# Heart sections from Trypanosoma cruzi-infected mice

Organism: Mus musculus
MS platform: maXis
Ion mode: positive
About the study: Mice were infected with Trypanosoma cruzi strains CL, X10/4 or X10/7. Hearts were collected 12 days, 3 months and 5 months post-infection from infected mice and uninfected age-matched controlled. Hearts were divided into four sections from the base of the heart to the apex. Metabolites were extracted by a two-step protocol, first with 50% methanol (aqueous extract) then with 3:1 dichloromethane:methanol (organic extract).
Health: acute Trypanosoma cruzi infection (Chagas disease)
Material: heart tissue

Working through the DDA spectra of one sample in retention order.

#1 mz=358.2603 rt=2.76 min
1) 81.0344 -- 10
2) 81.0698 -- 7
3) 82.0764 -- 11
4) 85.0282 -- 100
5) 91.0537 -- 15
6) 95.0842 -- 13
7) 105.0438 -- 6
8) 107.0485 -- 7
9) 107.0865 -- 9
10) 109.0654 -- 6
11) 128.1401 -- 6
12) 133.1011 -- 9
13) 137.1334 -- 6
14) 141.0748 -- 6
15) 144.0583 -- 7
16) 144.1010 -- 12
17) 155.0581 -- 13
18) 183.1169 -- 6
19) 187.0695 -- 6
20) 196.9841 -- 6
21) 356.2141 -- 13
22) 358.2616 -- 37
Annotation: [M+H]+ of CAR 12:1;O, C19H35NO5 (rule-based lipid annotation).
Fragment ions: m/z 81.0344 C5H5O+ | m/z 81.0698 C6H9+ | m/z 85.0282 C4H5O2+ | m/z 91.0537 C7H7+ | m/z 95.0842 C7H11+ | m/z 107.0485 C7H7O+ | m/z 107.0865 C8H11+ | m/z 109.0654 C7H9O+ | m/z 133.1011 C10H13+ | m/z 137.1334 C10H17+ | m/z 144.1010 C7H14NO2+ | m/z 183.1169 C14H15+ loss of C5H21NO5 | m/z 358.2616 C19H36NO5+ (precursor)

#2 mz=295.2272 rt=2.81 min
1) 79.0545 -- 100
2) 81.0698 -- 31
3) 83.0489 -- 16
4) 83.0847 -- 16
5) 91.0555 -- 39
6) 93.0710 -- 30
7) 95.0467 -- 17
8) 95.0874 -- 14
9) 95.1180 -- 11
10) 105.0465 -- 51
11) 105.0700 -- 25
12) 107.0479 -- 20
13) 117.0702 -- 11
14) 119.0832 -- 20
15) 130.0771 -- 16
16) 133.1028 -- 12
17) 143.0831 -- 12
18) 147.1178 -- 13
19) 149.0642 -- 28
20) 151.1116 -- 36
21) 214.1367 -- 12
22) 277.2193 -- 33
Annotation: Ion formula C18H31O3+; adduct and structure open.
Fragment ions: m/z 79.0545 C6H7+ | m/z 81.0698 C6H9+ | m/z 83.0489 C5H7O+ | m/z 83.0847 C6H11+ | m/z 91.0555 C7H7+ | m/z 93.0710 C7H9+ | m/z 95.0874 C7H11+ | m/z 105.0700 C8H9+ loss of C10H22O3 | m/z 107.0479 C7H7O+ loss of C11H24O2 | m/z 117.0702 C9H9+ loss of C9H22O3 | m/z 133.1028 C10H13+ loss of C8H18O3 | m/z 147.1178 C11H15+ loss of C7H16O3 | m/z 151.1116 C10H15O+ loss of C8H16O2 | m/z 277.2193 C18H29O2+ loss of H2O

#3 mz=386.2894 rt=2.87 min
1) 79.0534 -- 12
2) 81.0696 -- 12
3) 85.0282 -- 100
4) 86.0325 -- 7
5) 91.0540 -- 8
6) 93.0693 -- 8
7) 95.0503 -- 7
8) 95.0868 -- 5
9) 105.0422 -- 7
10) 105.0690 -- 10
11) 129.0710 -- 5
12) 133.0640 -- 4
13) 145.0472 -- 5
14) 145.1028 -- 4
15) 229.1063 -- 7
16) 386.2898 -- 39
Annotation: Level 3: CAR 14:1;O | C21H39NO5 | [M+H]+.
Fragment ions: m/z 79.0534 C6H7+ | m/z 81.0696 C6H9+ | m/z 85.0282 C4H5O2+ | m/z 91.0540 C7H7+ | m/z 93.0693 C7H9+ | m/z 95.0503 C6H7O+ | m/z 95.0868 C7H11+ | m/z 105.0690 C8H9+ | m/z 129.0710 C10H9+ | m/z 133.0640 C9H9O+ | m/z 145.1028 C11H13+ | m/z 229.1063 C11H17O5+ loss of C10H23N | m/z 386.2898 C21H40NO5+ (precursor)

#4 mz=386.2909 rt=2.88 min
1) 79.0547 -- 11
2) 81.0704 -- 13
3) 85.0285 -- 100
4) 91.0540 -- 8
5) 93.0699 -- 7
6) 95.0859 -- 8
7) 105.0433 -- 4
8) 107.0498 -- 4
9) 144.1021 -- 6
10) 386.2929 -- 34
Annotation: Level 3: CAR 14:1;O | C21H39NO5 | [M+H]+.
Fragment ions: m/z 79.0547 C6H7+ | m/z 81.0704 C6H9+ | m/z 85.0285 C4H5O2+ | m/z 91.0540 C7H7+ | m/z 93.0699 C7H9+ | m/z 95.0859 C7H11+ | m/z 107.0498 C7H7O+ | m/z 144.1021 C7H14NO2+ | m/z 386.2929 C21H40NO5+ (precursor)

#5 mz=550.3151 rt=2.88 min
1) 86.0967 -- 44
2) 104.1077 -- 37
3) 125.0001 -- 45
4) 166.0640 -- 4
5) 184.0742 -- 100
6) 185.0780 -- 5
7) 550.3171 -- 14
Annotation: Ion formula C26H49NO9P+; adduct and structure open.
Fragment ions: m/z 86.0967 C5H12N+ | m/z 104.1077 C5H14NO+ | m/z 125.0001 C2H6O4P+ | m/z 550.3171 C26H49NO9P+ (precursor)

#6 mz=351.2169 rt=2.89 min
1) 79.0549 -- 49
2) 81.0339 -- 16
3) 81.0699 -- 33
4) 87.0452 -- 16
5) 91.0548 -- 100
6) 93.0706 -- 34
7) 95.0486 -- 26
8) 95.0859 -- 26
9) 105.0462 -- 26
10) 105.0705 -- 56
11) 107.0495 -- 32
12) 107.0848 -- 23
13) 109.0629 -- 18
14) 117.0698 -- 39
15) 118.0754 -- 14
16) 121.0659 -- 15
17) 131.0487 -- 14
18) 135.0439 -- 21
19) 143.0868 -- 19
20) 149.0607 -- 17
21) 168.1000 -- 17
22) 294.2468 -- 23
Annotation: Ion formula C18H32NaO5+; adduct and structure open. Another ion of the same compound would help confirm this.
Fragment ions: m/z 79.0549 C6H7+ | m/z 81.0339 C5H5O+ | m/z 81.0699 C6H9+ | m/z 87.0452 C4H7O2+ | m/z 91.0548 C7H7+ | m/z 93.0706 C7H9+ | m/z 95.0859 C7H11+ | m/z 105.0705 C8H9+ | m/z 107.0495 C7H7O+ | m/z 109.0629 C5H10NaO+ | m/z 117.0698 C9H9+ | m/z 121.0659 C8H9O+ | m/z 135.0439 C8H7O2+ | m/z 143.0868 C11H11+ | m/z 149.0607 C9H9O2+

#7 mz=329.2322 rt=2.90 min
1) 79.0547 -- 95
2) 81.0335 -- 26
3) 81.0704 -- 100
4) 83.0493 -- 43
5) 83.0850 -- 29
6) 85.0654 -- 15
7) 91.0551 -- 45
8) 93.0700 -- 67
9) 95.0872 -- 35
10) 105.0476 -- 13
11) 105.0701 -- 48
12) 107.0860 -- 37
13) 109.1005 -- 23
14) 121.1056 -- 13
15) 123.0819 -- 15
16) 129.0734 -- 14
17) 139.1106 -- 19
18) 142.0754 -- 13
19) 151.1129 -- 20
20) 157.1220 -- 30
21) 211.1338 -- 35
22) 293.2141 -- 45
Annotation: Ion formula C18H33O5+; adduct and structure open.
Fragment ions: m/z 79.0547 C6H7+ | m/z 81.0335 C5H5O+ | m/z 81.0704 C6H9+ | m/z 83.0493 C5H7O+ | m/z 83.0850 C6H11+ | m/z 85.0654 C5H9O+ | m/z 91.0551 C7H7+ | m/z 93.0700 C7H9+ | m/z 95.0872 C7H11+ | m/z 105.0701 C8H9+ | m/z 107.0860 C8H11+ | m/z 109.1005 C8H13+ | m/z 123.0819 C8H11O+ | m/z 139.1106 C9H15O+ loss of C9H18O4 | m/z 151.1129 C10H15O+ loss of C8H18O4 | m/z 157.1220 C9H17O2+ loss of C9H16O3 | m/z 211.1338 C12H19O3+ loss of C6H14O2 | m/z 293.2141 C18H29O3+ loss of 2 H2O

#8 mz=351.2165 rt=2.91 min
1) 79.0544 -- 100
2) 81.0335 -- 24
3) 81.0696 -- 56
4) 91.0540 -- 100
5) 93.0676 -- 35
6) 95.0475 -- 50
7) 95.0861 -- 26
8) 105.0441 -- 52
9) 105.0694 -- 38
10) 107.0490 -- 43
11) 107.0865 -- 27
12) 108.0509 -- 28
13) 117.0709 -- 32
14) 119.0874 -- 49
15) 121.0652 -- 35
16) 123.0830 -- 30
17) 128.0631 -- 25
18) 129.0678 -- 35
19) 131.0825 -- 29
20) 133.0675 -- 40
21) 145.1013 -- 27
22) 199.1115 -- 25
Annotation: Ion formula C18H32NaO5+; adduct and structure open. Another ion of the same compound would help confirm this.
Fragment ions: m/z 79.0544 C6H7+ | m/z 81.0335 C5H5O+ | m/z 81.0696 C6H9+ | m/z 91.0540 C7H7+ | m/z 95.0861 C7H11+ | m/z 107.0490 C7H7O+ | m/z 107.0865 C8H11+ | m/z 117.0709 C9H9+ | m/z 119.0874 C9H11+ | m/z 121.0652 C8H9O+ | m/z 145.1013 C11H13+

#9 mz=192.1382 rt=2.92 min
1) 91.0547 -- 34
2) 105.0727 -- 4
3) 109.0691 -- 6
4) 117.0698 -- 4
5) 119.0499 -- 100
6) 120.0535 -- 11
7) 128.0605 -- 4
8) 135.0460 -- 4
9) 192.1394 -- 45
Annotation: Ion formula C12H18NO+; adduct and structure open. Class: Benzene and substituted derivatives.
Fragment ions: m/z 91.0547 C7H7+ loss of C5H11NO | m/z 117.0698 C9H9+ loss of C3H9NO | m/z 119.0499 C8H7O+ loss of C4H11N | m/z 192.1394 C12H18NO+ (precursor)

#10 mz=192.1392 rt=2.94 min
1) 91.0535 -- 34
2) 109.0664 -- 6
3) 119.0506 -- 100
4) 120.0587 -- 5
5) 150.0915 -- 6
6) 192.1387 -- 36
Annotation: Ion formula C12H18NO+; adduct and structure open. Class: Benzene and substituted derivatives.
Fragment ions: m/z 91.0535 C7H7+ loss of C5H11NO | m/z 109.0664 C7H9O+ loss of C5H9N | m/z 119.0506 C8H7O+ loss of C4H11N | m/z 150.0915 C9H12NO+ loss of C3H6 | m/z 192.1387 C12H18NO+ (precursor)

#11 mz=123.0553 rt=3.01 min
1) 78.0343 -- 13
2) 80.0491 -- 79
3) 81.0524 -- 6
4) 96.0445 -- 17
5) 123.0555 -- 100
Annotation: Best structure, with high confidence: Nicotinamide, NC(=O)c1cccnc1 (C6H6N2O, [M+H]+). Class: Pyridines and derivatives.
Structure candidates for C6H6N2O [M+H]+, most likely first: Nicotinamide, NC(=O)c1cccnc1 90% | other 10%
Fragment ions: m/z 78.0343 C5H4N+ loss of CH3NO | m/z 80.0491 C5H6N+ loss of HNCO | m/z 96.0445 C5H6NO+ loss of HCN | m/z 123.0555 C6H7N2O+ (precursor)

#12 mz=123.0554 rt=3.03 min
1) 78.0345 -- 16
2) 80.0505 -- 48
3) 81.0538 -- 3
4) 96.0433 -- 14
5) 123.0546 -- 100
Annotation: Best structure, with high confidence: Nicotinamide, NC(=O)c1cccnc1 (C6H6N2O, [M+H]+). Class: Pyridines and derivatives.
Structure candidates for C6H6N2O [M+H]+, most likely first: Nicotinamide, NC(=O)c1cccnc1 91% | other 9%
Fragment ions: m/z 78.0345 C5H4N+ loss of CH3NO | m/z 80.0505 C5H6N+ loss of HNCO | m/z 96.0433 C5H6NO+ loss of HCN | m/z 123.0546 C6H7N2O+ (precursor)

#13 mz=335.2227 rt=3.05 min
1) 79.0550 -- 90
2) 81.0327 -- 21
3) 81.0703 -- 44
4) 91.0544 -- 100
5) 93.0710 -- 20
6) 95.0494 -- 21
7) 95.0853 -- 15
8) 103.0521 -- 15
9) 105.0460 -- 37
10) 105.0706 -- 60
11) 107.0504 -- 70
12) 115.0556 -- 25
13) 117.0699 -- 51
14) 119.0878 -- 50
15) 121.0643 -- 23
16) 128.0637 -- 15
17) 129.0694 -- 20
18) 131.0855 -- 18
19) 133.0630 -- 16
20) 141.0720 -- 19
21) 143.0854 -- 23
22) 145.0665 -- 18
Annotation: Ion formula C20H31O4+; adduct and structure open.
Fragment ions: m/z 79.0550 C6H7+ | m/z 81.0327 C5H5O+ | m/z 81.0703 C6H9+ | m/z 91.0544 C7H7+ | m/z 93.0710 C7H9+ | m/z 95.0494 C6H7O+ | m/z 95.0853 C7H11+ | m/z 105.0706 C8H9+ | m/z 107.0504 C7H7O+ | m/z 115.0556 C9H7+ | m/z 117.0699 C9H9+ | m/z 121.0643 C8H9O+ | m/z 129.0694 C10H9+ | m/z 131.0855 C10H11+ | m/z 143.0854 C11H11+ loss of C9H20O4 | m/z 145.0665 C10H9O+ loss of C10H22O3

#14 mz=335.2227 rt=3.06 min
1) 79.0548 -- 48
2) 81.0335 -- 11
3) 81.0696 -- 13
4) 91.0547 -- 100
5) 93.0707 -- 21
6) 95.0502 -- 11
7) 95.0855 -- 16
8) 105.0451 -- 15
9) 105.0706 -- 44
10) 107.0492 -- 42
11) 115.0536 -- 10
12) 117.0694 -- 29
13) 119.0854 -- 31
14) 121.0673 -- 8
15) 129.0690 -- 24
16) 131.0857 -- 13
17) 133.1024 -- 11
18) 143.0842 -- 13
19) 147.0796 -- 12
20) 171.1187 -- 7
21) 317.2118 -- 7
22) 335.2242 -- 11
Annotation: Ion formula C20H31O4+; adduct and structure open.
Fragment ions: m/z 79.0548 C6H7+ | m/z 81.0335 C5H5O+ | m/z 81.0696 C6H9+ | m/z 91.0547 C7H7+ | m/z 93.0707 C7H9+ | m/z 95.0502 C6H7O+ | m/z 95.0855 C7H11+ | m/z 105.0706 C8H9+ | m/z 107.0492 C7H7O+ | m/z 115.0536 C9H7+ | m/z 117.0694 C9H9+ | m/z 119.0854 C9H11+ | m/z 129.0690 C10H9+ | m/z 131.0857 C10H11+ | m/z 133.1024 C10H13+ | m/z 143.0842 C11H11+ loss of C9H20O4 | m/z 147.0796 C10H11O+ loss of C10H20O3 | m/z 171.1187 C13H15+ loss of C7H16O4 | m/z 317.2118 C20H29O3+ loss of H2O | m/z 335.2242 C20H31O4+ (precursor)

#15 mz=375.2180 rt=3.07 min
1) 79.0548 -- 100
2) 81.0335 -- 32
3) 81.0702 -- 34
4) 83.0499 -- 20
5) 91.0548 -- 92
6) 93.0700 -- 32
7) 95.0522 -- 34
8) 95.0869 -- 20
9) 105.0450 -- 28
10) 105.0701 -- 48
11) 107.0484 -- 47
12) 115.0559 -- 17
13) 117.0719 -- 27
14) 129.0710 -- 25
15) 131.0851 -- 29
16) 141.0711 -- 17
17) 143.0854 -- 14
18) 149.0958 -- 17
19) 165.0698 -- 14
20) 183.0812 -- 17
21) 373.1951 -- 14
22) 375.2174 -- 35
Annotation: Ion formula C22H31O5+; adduct and structure open.
Fragment ions: m/z 79.0548 C6H7+ | m/z 81.0335 C5H5O+ | m/z 81.0702 C6H9+ | m/z 83.0499 C5H7O+ | m/z 91.0548 C7H7+ | m/z 93.0700 C7H9+ | m/z 95.0869 C7H11+ | m/z 105.0701 C8H9+ | m/z 107.0484 C7H7O+ | m/z 115.0559 C9H7+ | m/z 117.0719 C9H9+ | m/z 129.0710 C10H9+ | m/z 131.0851 C10H11+ | m/z 141.0711 C11H9+ | m/z 143.0854 C11H11+ | m/z 149.0958 C10H13O+ | m/z 165.0698 C13H9+ | m/z 183.0812 C13H11O+ loss of C9H20O4 | m/z 375.2174 C22H31O5+ (precursor)

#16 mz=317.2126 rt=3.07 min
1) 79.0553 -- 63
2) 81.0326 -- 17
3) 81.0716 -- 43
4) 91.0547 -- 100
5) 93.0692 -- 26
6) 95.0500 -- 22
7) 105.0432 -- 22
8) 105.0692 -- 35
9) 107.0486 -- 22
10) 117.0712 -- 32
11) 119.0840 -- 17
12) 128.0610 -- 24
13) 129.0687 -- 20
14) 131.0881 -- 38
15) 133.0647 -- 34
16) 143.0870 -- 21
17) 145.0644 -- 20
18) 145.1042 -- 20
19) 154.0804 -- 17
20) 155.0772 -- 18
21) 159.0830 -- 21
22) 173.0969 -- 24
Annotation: Ion formula C20H29O3+; adduct and structure open.
Fragment ions: m/z 79.0553 C6H7+ | m/z 81.0326 C5H5O+ | m/z 81.0716 C6H9+ | m/z 91.0547 C7H7+ | m/z 93.0692 C7H9+ | m/z 95.0500 C6H7O+ | m/z 105.0692 C8H9+ | m/z 107.0486 C7H7O+ | m/z 117.0712 C9H9+ | m/z 119.0840 C9H11+ loss of C11H18O3 | m/z 129.0687 C10H9+ loss of C10H20O3 | m/z 133.0647 C9H9O+ loss of C11H20O2 | m/z 143.0870 C11H11+ loss of C9H18O3 | m/z 145.0644 C10H9O+ loss of C10H20O2 | m/z 173.0969 C12H13O+ loss of C8H16O2

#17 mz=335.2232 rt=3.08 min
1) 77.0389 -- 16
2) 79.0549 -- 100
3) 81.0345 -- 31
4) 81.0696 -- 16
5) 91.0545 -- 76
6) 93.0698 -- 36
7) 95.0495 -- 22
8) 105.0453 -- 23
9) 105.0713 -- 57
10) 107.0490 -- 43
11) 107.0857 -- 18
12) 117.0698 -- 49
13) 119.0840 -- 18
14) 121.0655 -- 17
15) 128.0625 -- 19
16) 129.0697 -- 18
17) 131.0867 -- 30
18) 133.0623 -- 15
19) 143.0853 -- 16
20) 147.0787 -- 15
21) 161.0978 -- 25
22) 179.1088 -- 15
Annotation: Ion formula C20H31O4+; adduct and structure open.
Fragment ions: m/z 77.0389 C6H5+ | m/z 79.0549 C6H7+ | m/z 81.0345 C5H5O+ | m/z 81.0696 C6H9+ | m/z 91.0545 C7H7+ | m/z 93.0698 C7H9+ | m/z 95.0495 C6H7O+ | m/z 105.0713 C8H9+ | m/z 107.0490 C7H7O+ | m/z 107.0857 C8H11+ | m/z 117.0698 C9H9+ | m/z 119.0840 C9H11+ | m/z 121.0655 C8H9O+ | m/z 129.0697 C10H9+ | m/z 131.0867 C10H11+ | m/z 143.0853 C11H11+ loss of C9H20O4 | m/z 161.0978 C11H13O+ loss of C9H18O3 | m/z 179.1088 C11H15O2+ loss of C9H16O2

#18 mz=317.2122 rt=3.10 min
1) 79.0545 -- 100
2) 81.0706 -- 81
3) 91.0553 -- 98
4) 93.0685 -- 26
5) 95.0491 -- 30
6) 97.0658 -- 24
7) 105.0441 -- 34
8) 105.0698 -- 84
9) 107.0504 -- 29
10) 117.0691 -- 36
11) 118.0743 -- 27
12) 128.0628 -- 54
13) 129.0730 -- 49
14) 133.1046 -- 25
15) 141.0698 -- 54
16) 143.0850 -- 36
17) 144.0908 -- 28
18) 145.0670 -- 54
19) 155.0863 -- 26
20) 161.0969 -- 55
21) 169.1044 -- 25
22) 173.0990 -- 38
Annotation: Ion formula C20H29O3+; adduct and structure open.
Fragment ions: m/z 79.0545 C6H7+ | m/z 81.0706 C6H9+ | m/z 91.0553 C7H7+ | m/z 93.0685 C7H9+ | m/z 95.0491 C6H7O+ | m/z 97.0658 C6H9O+ | m/z 105.0698 C8H9+ | m/z 107.0504 C7H7O+ | m/z 117.0691 C9H9+ | m/z 141.0698 C11H9+ loss of C9H20O3 | m/z 143.0850 C11H11+ loss of C9H18O3 | m/z 155.0863 C12H11+ loss of C8H18O3 | m/z 161.0969 C11H13O+ loss of C9H16O2

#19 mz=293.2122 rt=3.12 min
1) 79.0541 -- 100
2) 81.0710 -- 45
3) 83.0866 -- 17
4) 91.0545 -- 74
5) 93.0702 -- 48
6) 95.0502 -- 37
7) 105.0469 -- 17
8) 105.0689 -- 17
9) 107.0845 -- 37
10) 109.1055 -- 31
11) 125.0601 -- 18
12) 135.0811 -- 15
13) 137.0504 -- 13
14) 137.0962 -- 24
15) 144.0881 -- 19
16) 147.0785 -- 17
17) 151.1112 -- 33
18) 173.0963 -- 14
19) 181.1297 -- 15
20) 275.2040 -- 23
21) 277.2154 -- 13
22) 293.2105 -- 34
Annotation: Ion formula C18H29O3+; adduct and structure open.
Fragment ions: m/z 79.0541 C6H7+ | m/z 81.0710 C6H9+ | m/z 83.0866 C6H11+ | m/z 91.0545 C7H7+ | m/z 93.0702 C7H9+ | m/z 95.0502 C6H7O+ loss of C12H22O2 | m/z 105.0689 C8H9+ loss of C10H20O3 | m/z 107.0845 C8H11+ loss of C10H18O3 | m/z 125.0601 C7H9O2+ loss of C11H20O | m/z 135.0811 C9H11O+ loss of C9H18O2 | m/z 137.0962 C9H13O+ loss of C9H16O2 | m/z 151.1112 C10H15O+ loss of C8H14O2 | m/z 275.2040 C18H27O2+ loss of H2O | m/z 293.2105 C18H29O3+ (precursor)

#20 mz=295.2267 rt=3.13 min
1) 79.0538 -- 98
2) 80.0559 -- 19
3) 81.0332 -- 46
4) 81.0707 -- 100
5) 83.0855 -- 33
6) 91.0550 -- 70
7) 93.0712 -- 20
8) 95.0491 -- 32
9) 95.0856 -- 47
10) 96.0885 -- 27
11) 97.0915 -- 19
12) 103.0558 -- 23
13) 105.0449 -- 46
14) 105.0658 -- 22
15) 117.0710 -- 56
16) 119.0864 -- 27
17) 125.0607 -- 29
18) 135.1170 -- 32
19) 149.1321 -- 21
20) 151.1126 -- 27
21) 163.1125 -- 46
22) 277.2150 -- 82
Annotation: Tentative composition C18H31O3+.
Fragment ions: m/z 79.0538 C6H7+ | m/z 81.0332 C5H5O+ | m/z 81.0707 C6H9+ | m/z 83.0855 C6H11+ | m/z 91.0550 C7H7+ | m/z 93.0712 C7H9+ | m/z 95.0491 C6H7O+ | m/z 95.0856 C7H11+ | m/z 103.0558 C8H7+ loss of C10H24O3 | m/z 117.0710 C9H9+ loss of C9H22O3 | m/z 119.0864 C9H11+ loss of C9H20O3 | m/z 125.0607 C7H9O2+ loss of C11H22O | m/z 135.1170 C10H15+ loss of C8H16O3 | m/z 149.1321 C11H17+ loss of C7H14O3 | m/z 151.1126 C10H15O+ loss of C8H16O2 | m/z 163.1125 C11H15O+ loss of C7H16O2 | m/z 277.2150 C18H29O2+ loss of H2O

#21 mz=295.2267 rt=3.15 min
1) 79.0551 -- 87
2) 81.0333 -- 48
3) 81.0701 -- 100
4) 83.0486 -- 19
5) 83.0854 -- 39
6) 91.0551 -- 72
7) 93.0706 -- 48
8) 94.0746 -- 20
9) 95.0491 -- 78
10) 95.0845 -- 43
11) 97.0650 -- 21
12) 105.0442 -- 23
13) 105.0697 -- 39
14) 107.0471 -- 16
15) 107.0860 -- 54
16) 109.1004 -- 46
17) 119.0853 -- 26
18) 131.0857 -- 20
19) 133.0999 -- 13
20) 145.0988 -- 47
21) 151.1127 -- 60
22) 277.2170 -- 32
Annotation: Tentative composition C18H31O3+.
Fragment ions: m/z 79.0551 C6H7+ | m/z 81.0333 C5H5O+ | m/z 81.0701 C6H9+ | m/z 83.0486 C5H7O+ | m/z 83.0854 C6H11+ | m/z 91.0551 C7H7+ | m/z 93.0706 C7H9+ | m/z 95.0491 C6H7O+ | m/z 95.0845 C7H11+ | m/z 97.0650 C6H9O+ loss of C12H22O2 | m/z 105.0697 C8H9+ loss of C10H22O3 | m/z 107.0860 C8H11+ loss of C10H20O3 | m/z 109.1004 C8H13+ loss of C10H18O3 | m/z 119.0853 C9H11+ loss of C9H20O3 | m/z 131.0857 C10H11+ loss of C8H20O3 | m/z 133.0999 C10H13+ loss of C8H18O3 | m/z 151.1127 C10H15O+ loss of C8H16O2 | m/z 277.2170 C18H29O2+ loss of H2O

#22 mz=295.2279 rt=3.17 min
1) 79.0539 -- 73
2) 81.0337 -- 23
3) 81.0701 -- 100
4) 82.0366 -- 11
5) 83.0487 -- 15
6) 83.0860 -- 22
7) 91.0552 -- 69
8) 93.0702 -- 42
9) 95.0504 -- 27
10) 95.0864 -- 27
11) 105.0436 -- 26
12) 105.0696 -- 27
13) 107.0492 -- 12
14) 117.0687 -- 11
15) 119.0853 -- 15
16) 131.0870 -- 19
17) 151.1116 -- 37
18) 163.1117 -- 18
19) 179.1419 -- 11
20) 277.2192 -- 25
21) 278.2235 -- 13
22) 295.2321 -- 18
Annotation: Level 3: related to the [M+H]+ ion of 8-[3-oxo-2-[(E)-pent-2-enyl]cyclopenten-1-yl]octanoic acid, CCC=CCC1=C(CCCCCCCC(=O)O)CCC1=O, with +H2 (+2.0157 Da). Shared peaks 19, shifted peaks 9. Ion C18H31O3+, neutral C18H30O3. The formula is firmer than the structure.
Fragment ions: m/z 79.0539 C6H7+ | m/z 81.0701 C6H9+ | m/z 83.0860 C6H11+ | m/z 91.0552 C7H7+ | m/z 93.0702 C7H9+ | m/z 95.0504 C6H7O+ | m/z 95.0864 C7H11+ | m/z 105.0696 C8H9+ loss of C10H22O3 | m/z 107.0492 C7H7O+ loss of C11H24O2 | m/z 117.0687 C9H9+ loss of C9H22O3 | m/z 119.0853 C9H11+ loss of C9H20O3 | m/z 131.0870 C10H11+ loss of C8H20O3 | m/z 151.1116 C10H15O+ loss of C8H16O2 | m/z 163.1117 C11H15O+ loss of C7H16O2 | m/z 179.1419 C12H19O+ loss of C6H12O2 | m/z 277.2192 C18H29O2+ loss of H2O

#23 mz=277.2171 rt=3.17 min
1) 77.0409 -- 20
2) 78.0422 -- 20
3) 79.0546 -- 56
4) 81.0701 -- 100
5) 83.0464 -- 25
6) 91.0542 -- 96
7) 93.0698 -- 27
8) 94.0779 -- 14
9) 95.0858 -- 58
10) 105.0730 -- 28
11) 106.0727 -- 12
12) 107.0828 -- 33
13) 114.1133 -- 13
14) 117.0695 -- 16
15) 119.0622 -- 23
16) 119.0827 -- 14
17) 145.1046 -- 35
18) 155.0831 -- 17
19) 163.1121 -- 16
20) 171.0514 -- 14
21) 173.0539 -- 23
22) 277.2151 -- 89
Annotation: Ion formula C18H29O2+; adduct and structure open.
Structure candidates for C18H28O2 [M+H]+, most likely first: 19-Nor-5-androstenediol, CC12CCC3C4CCC(O)CC4=CCC3C1CCC2O 21% | Bolandiol, CC12CCC3C4CCC(O)C=C4CCC3C1CCC2O 8% | 17beta-hydroxy-5beta-estran-3-one, CC12CCC3C4CCC(=O)CC4CCC3C1CCC2O 3% | other 68%
Fragment ions: m/z 79.0546 C6H7+ loss of C12H22O2 | m/z 81.0701 C6H9+ loss of C12H20O2 | m/z 91.0542 C7H7+ loss of C11H22O2 | m/z 93.0698 C7H9+ loss of C11H20O2 | m/z 95.0858 C7H11+ loss of C11H18O2 | m/z 117.0695 C9H9+ loss of C9H20O2 | m/z 163.1121 C11H15O+ loss of C7H14O | m/z 277.2151 C18H29O2+ (precursor)

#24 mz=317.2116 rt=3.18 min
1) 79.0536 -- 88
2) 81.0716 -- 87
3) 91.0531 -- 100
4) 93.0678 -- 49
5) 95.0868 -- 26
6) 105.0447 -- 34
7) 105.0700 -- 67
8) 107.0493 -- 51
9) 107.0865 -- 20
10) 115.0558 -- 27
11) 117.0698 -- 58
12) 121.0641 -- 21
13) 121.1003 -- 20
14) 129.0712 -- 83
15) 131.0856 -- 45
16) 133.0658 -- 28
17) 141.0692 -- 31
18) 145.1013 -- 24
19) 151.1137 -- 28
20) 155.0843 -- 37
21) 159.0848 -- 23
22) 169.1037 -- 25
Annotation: Ion formula C20H29O3+; adduct and structure open.
Structure candidates for C20H28O3 [M+H]+, most likely first: 12-deoxy-J2-IsoP, CCCCCC=CCC=CC=C1C(=O)C=CC1CCCC(=O)O 6% | 15-deoxy-PGJ2, CCCCCC=CC=C1C(=O)C=CC1CC=CCCCC(=O)O 5% | CCCCCC=CCC1C=CC(=O)C1=CC=CCCCC(=O)O 3% | other 86%
Fragment ions: m/z 79.0536 C6H7+ | m/z 81.0716 C6H9+ | m/z 91.0531 C7H7+ | m/z 95.0868 C7H11+ | m/z 105.0700 C8H9+ | m/z 107.0493 C7H7O+ | m/z 107.0865 C8H11+ | m/z 115.0558 C9H7+ | m/z 117.0698 C9H9+ | m/z 121.0641 C8H9O+ loss of C12H20O2 | m/z 121.1003 C9H13+ loss of C11H16O3 | m/z 129.0712 C10H9+ loss of C10H20O3 | m/z 131.0856 C10H11+ loss of C10H18O3 | m/z 133.0658 C9H9O+ loss of C11H20O2 | m/z 141.0692 C11H9+ loss of C9H20O3 | m/z 145.1013 C11H13+ loss of C9H16O3 | m/z 151.1137 C10H15O+ loss of C10H14O2 | m/z 155.0843 C12H11+ loss of C8H18O3

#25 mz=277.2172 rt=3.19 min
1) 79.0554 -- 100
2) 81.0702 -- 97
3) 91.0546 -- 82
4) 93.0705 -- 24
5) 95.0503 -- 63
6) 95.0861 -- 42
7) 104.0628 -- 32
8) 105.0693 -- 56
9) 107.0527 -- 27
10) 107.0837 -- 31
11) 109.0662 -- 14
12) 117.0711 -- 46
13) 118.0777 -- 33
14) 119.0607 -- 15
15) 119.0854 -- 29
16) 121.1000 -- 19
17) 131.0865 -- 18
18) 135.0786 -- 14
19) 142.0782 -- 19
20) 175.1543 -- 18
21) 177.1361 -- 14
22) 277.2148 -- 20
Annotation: Ion formula C18H29O2+; adduct and structure open.
Fragment ions: m/z 79.0554 C6H7+ loss of C12H22O2 | m/z 81.0702 C6H9+ loss of C12H20O2 | m/z 91.0546 C7H7+ loss of C11H22O2 | m/z 93.0705 C7H9+ loss of C11H20O2 | m/z 95.0503 C6H7O+ loss of C12H22O | m/z 95.0861 C7H11+ loss of C11H18O2 | m/z 105.0693 C8H9+ loss of C10H20O2 | m/z 109.0662 C7H9O+ loss of C11H20O | m/z 117.0711 C9H9+ loss of C9H20O2 | m/z 119.0854 C9H11+ loss of C9H18O2 | m/z 121.1000 C9H13+ loss of C9H16O2 | m/z 131.0865 C10H11+ loss of C8H18O2 | m/z 277.2148 C18H29O2+ (precursor)
